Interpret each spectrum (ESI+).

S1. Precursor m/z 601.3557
84.0808	18	C5H10N+
100.0393	4	C4H6NO2+
102.0913	5	C5H12NO+
154.0863	5	C8H12NO2+
165.1023	7	C9H13N2O+
166.0863	12	C9H12NO2+
183.1129	17	C9H15N2O2+
184.0969	2
201.1233	100	C9H17N2O3+
202.1272	5
219.1337	3	C9H19N2O4+
283.1287	14	C13H19N2O5+
301.1391	10	C13H21N2O6+
303.1377	3
319.2346	2	C14H31N4O4+
401.2395	99	C18H33N4O6+
402.2432	12
601.3553	21	C27H49N6O9+ (precursor)
Call: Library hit: deferrioxamine E; C27H48N6O9; [M+H]+; O=C1CCC(O)=NCCCCCN(O)C(=O)CCC(O)=NCCCCCN(O)C(=O)CCC(O)=NCCCCCN1O. Belongs to Phenylpropanoids and polyketides / Macrolactams. Observed at 309 s.

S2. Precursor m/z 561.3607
84.0807	7	C5H10N+
102.0912	3	C5H12NO+
144.1018	3	C7H14NO2+ (*CCCCCN(O)C(C)=O)
165.1021	3	C9H13N2O+
183.1127	5	C9H15N2O2+
201.1232	54	C9H17N2O3+
202.1267	3
243.1337	100	C11H19N2O4+ (*C(=O)CCC(=O)NCCCCCN(O)C(C)=O)
244.1372	6
283.1286	2	C13H19N2O5+
319.2334	54	C14H31N4O4+ (*N(O)CCCCCNC(=O)CCC(=O)N(O)CCCCCN)
320.2369	4
361.2437	7	C16H33N4O5+
401.2391	12	C18H33N4O6+
443.2501	15	C20H35N4O7+
561.3598	45	C25H49N6O8+ (precursor)
Call: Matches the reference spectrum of deferoxamine. Formula C25H48N6O8, ion [M+H]+, structure CC(=O)N(O)CCCCCNC(=O)CCC(=O)N(O)CCCCCNC(=O)CCC(=O)N(O)CCCCCN. Observed at 310 s.

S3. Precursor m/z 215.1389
69.0699	3
70.0651	6	C4H8N+
80.0494	3
84.0443	7	C4H6NO+
86.0963	4
100.0392	25	C4H6NO2+
112.0392	3
112.1120	4	C7H14N+
116.0705	4	C5H10NO2+ (loss of C5H9NO)
168.1017	5	C9H14NO2+ (loss of CH5NO)
169.0607	3
169.1334	5	C9H17N2O+ (loss of CH2O2)
179.1177	3
187.1228	3
197.0922	2
197.1283	100	C10H17N2O2+ (loss of H2O)
198.1319	5
215.1391	37	C10H19N2O3+ (precursor)
Call: Likely formula C10H18N2O3 ([M+H]+, ion C10H19N2O3+). Confidence 0.96. Observed at 313 s.

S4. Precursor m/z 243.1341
69.0699	6	C5H9+
84.0444	22	C4H6NO+
84.0808	24	C5H10N+
86.0964	40	C5H12N+
100.0392	6	C4H6NO2+
102.0913	42	C5H12NO+
129.0659	7	C5H9N2O2+
130.0500	6	C5H8NO3+
132.1019	40	C6H14NO2+
144.1019	51	C7H14NO2+ (loss of C4H5NO2)
154.0861	7	C8H12NO2+ (loss of C3H7NO2)
165.1023	9	C9H13N2O+ (loss of C2H6O3)
169.0859	7	C9H13O3+ (loss of C2H6N2O)
197.1284	53	C10H17N2O2+ (loss of CH2O2)
198.1124	60	C10H16NO3+ (loss of CH3NO)
201.1233	100	C9H17N2O3+ (loss of C2H2O)
225.1597	12
243.1335	63	C11H19N2O4+ (precursor)
Call: Composition C11H19N2O4+; not identified further. Confidence 1.00. Observed at 315 s.

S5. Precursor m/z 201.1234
60.0446	4	C2H6NO+
84.0808	16	C5H10N+
86.0600	8	C4H8NO+
86.0964	8	C5H12N+
100.0393	19	C4H6NO2+
119.0353	4
138.0913	4	C8H12NO+ (loss of CH5NO2)
140.0706	4	C7H10NO2+ (loss of C2H7NO)
154.0862	12	C8H12NO2+ (loss of CH5NO)
155.0814	4	C7H11N2O2+ (loss of C2H6O)
155.1178	4	C8H15N2O+ (loss of CH2O2)
159.0916	7
160.0756	8
165.1023	10	C9H13N2O+ (loss of 2 H2O)
173.0912	4	C7H13N2O3+ (loss of C2H4)
173.1282	9	C8H17N2O2+ (loss of CO)
183.1128	7	C9H15N2O2+ (loss of H2O)
201.1230	100	C9H17N2O3+ (precursor)
Call: Composition C9H17N2O3+; not identified further. Confidence 0.99. Observed at 317 s.

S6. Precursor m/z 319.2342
84.0808	16	C5H10N+
100.0392	4	C4H6NO2+
102.0913	14	C5H12NO+
119.1179	11	C5H15N2O+
154.0862	6	C8H12NO2+
165.1023	5	C9H13N2O+
201.1233	100	C9H17N2O3+
202.1268	6
214.1802	4
319.2336	54	C14H31N4O4+ (precursor)
Call: Likely formula C14H30N4O4 ([M+H]+, ion C14H31N4O4+). Confidence 0.91. Observed at 319 s.
Possible structures for C14H30N4O4 [M+H]+ (probability): 17% NCCCCCN(O)C(=O)CCC(=O)NCCCCCNO (in silico) | 4% NCCCCCN(O)C(=O)CCC(=O)N(O)CCCCCN (in silico) | 79% other

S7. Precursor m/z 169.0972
70.0652	21	C4H8N+ (loss of C4H5NO2)
72.0444	1	C3H6NO+ (loss of C5H7NO)
84.0444	1	C4H6NO+ (loss of C4H7NO)
98.0601	2	C5H8NO+ (loss of C3H5NO)
100.0394	1	C4H6NO2+ (loss of C4H7N)
124.0758	2	C7H10NO+ (loss of CH3NO)
124.1121	1
125.0709	4	C6H9N2O+ (loss of C2H4O)
127.0391	3
127.0502	4	C5H7N2O2+ (loss of C3H6)
128.0706	4	C6H10NO2+ (loss of C2H3N)
128.9507	5
129.0658	1	C5H9N2O2+ (loss of C3H4)
141.0659	1	C6H9N2O2+ (loss of C2H4)
141.1022	3	C7H13N2O+ (loss of CO)
151.0866	2	C8H11N2O+ (loss of H2O)
152.0706	4	C8H10NO2+ (loss of NH3)
169.0971	100	C8H13N2O2+ (precursor)
Call: Likely formula C8H12N2O2 ([M+H]+, ion C8H13N2O2+). Class: Carboxylic acids and derivatives. Confidence 0.82. Observed at 320 s.
Possible structures for C8H12N2O2 [M+H]+ (probability): 20% Cyclo(-Ala-Pro), CC1N=C(O)C2CCCN2C1=O | 5% 3-methyl-6-prop-2-enylpiperazine-2,5-dione, C=CCC1NC(=O)C(C)NC1=O | 75% other

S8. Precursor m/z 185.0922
60.0446	3	C2H6NO+
70.0652	20	C4H8N+
86.0600	5	C4H8NO+ (loss of C4H5NO2)
86.0964	3	C5H12N+ (loss of C3HNO3)
98.0600	1	C5H8NO+ (loss of C3H5NO2)
112.1120	1
114.0550	2	C5H8NO2+ (loss of C3H5NO)
125.0710	2	C6H9N2O+ (loss of C2H4O2)
137.0710	2	C7H9N2O+ (loss of CH4O2)
139.0866	4	C7H11N2O+ (loss of CH2O2)
140.0707	1	C7H10NO2+ (loss of CH3NO)
140.1071	2
144.0656	1
157.0972	14	C7H13N2O2+ (loss of CO)
157.1336	1
167.0816	4	C8H11N2O2+ (loss of H2O)
168.1018	1
185.0921	100	C8H13N2O3+ (precursor)
Call: Composition C8H13N2O3+; not identified further. Class: Carboxylic acids and derivatives. Confidence 1.00. Observed at 327 s.
Possible structures for C8H12N2O3 [M+H]+ (probability): 11% S,R,R-cyclo(Ala, OHPro), CC1N=C(O)C2CC(O)CN2C1=O | 4% O=C1NC(CO)C(=O)N2CCCC12 | 85% other

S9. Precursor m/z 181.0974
56.9651	4
70.0652	2	C4H8N+
97.9913	3
121.0648	1
125.0710	2
135.0917	15	C8H11N2+ (loss of CH2O2)
136.0757	1
137.1073	48	C8H13N2+ (loss of CO2)
138.1106	2
140.0678	1
153.1022	9	C8H13N2O+ (loss of CO)
163.0866	4	C9H11N2O+ (loss of H2O)
181.0971	100	C9H13N2O2+ (precursor)
Call: Composition C9H13N2O2+; not identified further. Confidence 1.00. Observed at 328 s.

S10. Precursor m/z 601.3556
70.0651	3
84.0807	17	C5H10N+
100.0392	3	C4H6NO2+
102.0914	3	C5H12NO+
138.0912	2	C8H12NO+
154.0862	5	C8H12NO2+
165.1024	6	C9H13N2O+
166.0862	14	C9H12NO2+
183.1128	14	C9H15N2O2+
201.1233	95	C9H17N2O3+
202.1266	4
219.1337	3	C9H19N2O4+
283.1287	15	C13H19N2O5+
301.1395	8	C13H21N2O6+
383.2274	3	C17H35O9+
401.2395	100	C18H33N4O6+
402.2431	10
601.3555	21	C27H49N6O9+ (precursor)
Call: Putatively deferrioxamine E (C27H48N6O9, [M+H]+): C1CCN=C(O)CCC(=O)N(O)CCCCCN=C(O)CCC(=O)N(O)CCCCCN=C(O)CCC(=O)N(O)CC1. Compound class: Phenylpropanoids and polyketides / Macrolactams. Observed at 329 s.

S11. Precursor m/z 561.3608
84.0808	8	C5H10N+
102.0913	4	C5H12NO+
144.1019	3	C7H14NO2+ (*CCCCCN(O)C(C)=O)
165.1023	3	C9H13N2O+
183.1128	4	C9H15N2O2+
201.1233	55	C9H17N2O3+
202.1269	3
243.1338	100	C11H19N2O4+ (*C(=O)CCC(=O)NCCCCCN(O)C(C)=O)
244.1376	5
283.1284	2	C13H19N2O5+
319.2336	57	C14H31N4O4+ (*N(O)CCCCCNC(=O)CCC(=O)N(O)CCCCCN)
320.2370	5
361.2437	7	C16H33N4O5+
401.2393	12	C18H33N4O6+
443.2502	15	C20H35N4O7+
561.3601	45	C25H49N6O8+ (precursor)
Call: Neutral formula C25H48N6O8 ([M+H]+); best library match deferoxamine, SMILES C(CC(=O)N(O)CCCCCNC(=O)CCC(=O)N(O)CCCCCN)C(=O)NCCCCCN(O)C(C)=O. Observed at 330 s.

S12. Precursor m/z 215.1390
70.0652	7	C4H8N+
72.0808	3
86.0964	5	C5H12N+
100.0394	3
116.0705	7	C5H10NO2+ (loss of C5H9NO)
139.0725	2
168.1019	2
169.0607	3
169.1336	6	C9H17N2O+ (loss of CH2O2)
179.1177	5	C10H15N2O+ (loss of 2 H2O)
187.1226	2
197.0921	4
197.1283	100	C10H17N2O2+ (loss of H2O)
198.1323	3
215.1391	36	C10H19N2O3+ (precursor)
Call: Likely formula C10H18N2O3 ([M+H]+, ion C10H19N2O3+). Confidence 0.95. Observed at 334 s.

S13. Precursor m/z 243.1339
69.0698	6	C5H9+
84.0443	19	C4H6NO+
84.0808	23	C5H10N+
86.0964	33	C5H12N+
100.0393	8	C4H6NO2+
102.0913	38	C5H12NO+
132.1019	31	C6H14NO2+
144.1019	49	C7H14NO2+ (loss of C4H5NO2)
154.0863	7	C8H12NO2+ (loss of C3H7NO2)
165.1022	9	C9H13N2O+ (loss of C2H6O3)
169.0859	5	C9H13O3+ (loss of C2H6N2O)
197.1283	45	C10H17N2O2+ (loss of CH2O2)
198.1124	46	C10H16NO3+ (loss of CH3NO)
201.1232	100	C9H17N2O3+ (loss of C2H2O)
215.1180	7
225.1232	7	C11H17N2O3+ (loss of H2O)
225.1597	18
243.1334	74	C11H19N2O4+ (precursor)
Call: Composition C11H19N2O4+; not identified further. Confidence 1.00. Observed at 335 s.

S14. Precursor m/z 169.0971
70.0651	21	C4H8N+ (loss of C4H5NO2)
72.0443	1	C3H6NO+ (loss of C5H7NO)
84.0443	1	C4H6NO+ (loss of C4H7NO)
96.0805	1	C6H10N+ (loss of C2H3NO2)
98.0599	2	C5H8NO+ (loss of C3H5NO)
124.0756	2	C7H10NO+ (loss of CH3NO)
124.1120	1
125.0709	4	C6H9N2O+ (loss of C2H4O)
126.0549	1	C6H8NO2+ (loss of C2H5N)
127.0387	2
127.0499	3	C5H7N2O2+ (loss of C3H6)
128.0493	2
128.0705	3	C6H10NO2+ (loss of C2H3N)
128.9506	4
141.1020	4	C7H13N2O+ (loss of CO)
151.0864	2	C8H11N2O+ (loss of H2O)
152.0704	4	C8H10NO2+ (loss of NH3)
169.0968	100	C8H13N2O2+ (precursor)
Call: Composition C8H13N2O2+; not identified further. Confidence 1.00. Observed at 342 s.

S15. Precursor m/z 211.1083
70.0651	21	C4H8N+
86.0600	2	C4H8NO+
86.0963	12	C5H12N+
98.0600	3	C5H8NO+
114.0549	1	C5H8NO2+ (loss of C5H7NO)
114.0912	1	C6H12NO+ (loss of C4H3NO2)
138.1276	1
183.1491	8
194.1175	1
211.1091	100	C10H15N2O3+ (precursor)
Call: Likely formula C10H14N2O3 ([M+H]+, ion C10H15N2O3+). Class: Carboxylic acids and derivatives. Confidence 0.97. Observed at 343 s.
Possible structures for C10H14N2O3 [M+H]+ (probability): 35% Cyclic-Pro-hyp, O=C1C2CC(O)CN2C(=O)C2CCCN12 | 65% other

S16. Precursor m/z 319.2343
84.0808	15	C5H10N+
100.0393	5	C4H6NO2+
102.0913	12	C5H12NO+
119.1179	10	C5H15N2O+
138.0915	2
154.0863	6	C8H12NO2+
165.1022	5	C9H13N2O+
166.0861	3
201.1233	100	C9H17N2O3+
202.1270	5
204.1244	9
231.1118	3
319.2337	54	C14H31N4O4+ (precursor)
Call: Likely formula C14H30N4O4 ([M+H]+, ion C14H31N4O4+). Confidence 0.90. Observed at 346 s.
Possible structures for C14H30N4O4 [M+H]+ (probability): 17% NCCCCCN(O)C(=O)CCC(=O)NCCCCCNO (in silico) | 4% NCCCCCN(O)C(=O)CCC(=O)N(O)CCCCCN (in silico) | 79% other

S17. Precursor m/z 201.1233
60.0446	5	C2H6NO+
84.0808	14	C5H10N+
86.0601	9	C4H8NO+
86.0964	9	C5H12N+
100.0393	16	C4H6NO2+
112.0392	4	C5H6NO2+ (loss of C4H11NO)
137.1073	4	C8H13N2+ (loss of CH2O2 + H2O)
138.0913	4	C8H12NO+ (loss of CH5NO2)
153.1023	4	C8H13N2O+ (loss of CH4O2)
154.0861	12	C8H12NO2+ (loss of CH5NO)
155.0814	4	C7H11N2O2+ (loss of C2H6O)
155.1176	4	C8H15N2O+ (loss of CH2O2)
156.1020	4	C8H14NO2+ (loss of CH3NO)
165.1022	9	C9H13N2O+ (loss of 2 H2O)
173.1280	10	C8H17N2O2+ (loss of CO)
183.0761	4
183.1127	9	C9H15N2O2+ (loss of H2O)
201.1229	100	C9H17N2O3+ (precursor)
Call: Composition C9H17N2O3+; not identified further. Confidence 0.99. Observed at 348 s.

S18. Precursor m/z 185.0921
60.0446	3	C2H6NO+
68.0496	1	C4H6N+
70.0652	18	C4H8N+
86.0600	5	C4H8NO+ (loss of C4H5NO2)
86.0964	3	C5H12N+ (loss of C3HNO3)
98.0600	1	C5H8NO+ (loss of C3H5NO2)
114.0550	2	C5H8NO2+ (loss of C3H5NO)
125.0709	2	C6H9N2O+ (loss of C2H4O2)
137.0710	2	C7H9N2O+ (loss of CH4O2)
139.0866	4	C7H11N2O+ (loss of CH2O2)
139.1311	1
140.0705	1	C7H10NO2+ (loss of CH3NO)
140.1070	5
157.0972	12	C7H13N2O2+ (loss of CO)
157.1335	1
167.0815	3	C8H11N2O2+ (loss of H2O)
168.1021	1
185.0921	100	C8H13N2O3+ (precursor)
Call: Composition C8H13N2O3+; not identified further. Confidence 1.00. Observed at 349 s.

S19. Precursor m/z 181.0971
56.9651	2
70.0652	8	C4H8N+
97.9913	2
121.0648	2	C8H9O+ (loss of CH4N2O)
123.0441	2	C7H7O2+ (loss of C2H6N2)
125.0710	5	C6H9N2O+ (loss of C3H4O)
135.0916	6	C8H11N2+ (loss of CH2O2)
136.0757	9	C8H10NO+ (loss of CH3NO)
137.1073	12	C8H13N2+ (loss of CO2)
147.0440	2
153.1022	19	C8H13N2O+ (loss of CO)
153.1388	2
162.0911	2
163.0865	5	C9H11N2O+ (loss of H2O)
164.0164	3
164.0707	2	C9H10NO2+ (loss of NH3)
165.0547	5
181.0971	100	C9H13N2O2+ (precursor)
Call: Composition C9H13N2O2+; not identified further. Confidence 0.92. Observed at 349 s.

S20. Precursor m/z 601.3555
70.0651	4
84.0807	20	C5H10N+
86.0964	3
100.0393	4	C4H6NO2+
102.0912	4	C5H12NO+
154.0860	5	C8H12NO2+
165.1021	5	C9H13N2O+
166.0861	11	C9H12NO2+
183.1127	17	C9H15N2O2+
201.1232	100	C9H17N2O3+
202.1268	4
219.1338	3	C9H19N2O4+
283.1285	16	C13H19N2O5+
301.1390	10	C13H21N2O6+
383.2280	4
401.2393	96	C18H33N4O6+
402.2426	11
601.3550	19	C27H49N6O9+ (precursor)
Call: Neutral formula C27H48N6O9 ([M+H]+); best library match deferrioxamine E, SMILES O=C1CCC(O)=NCCCCCN(O)C(=O)CCC(O)=NCCCCCN(O)C(=O)CCC(O)=NCCCCCN1O. (Macrolactams). Observed at 350 s.

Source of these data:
Source: Micromonospora chokoriensis
Instrument: Q Exactive
Method: Q Exactive
Medium: A1 agar
Extract: Bligh and Dyer extraction, lower layer, methanol reconstituted
Study: Micromonospora DesFerrioxamines
Repository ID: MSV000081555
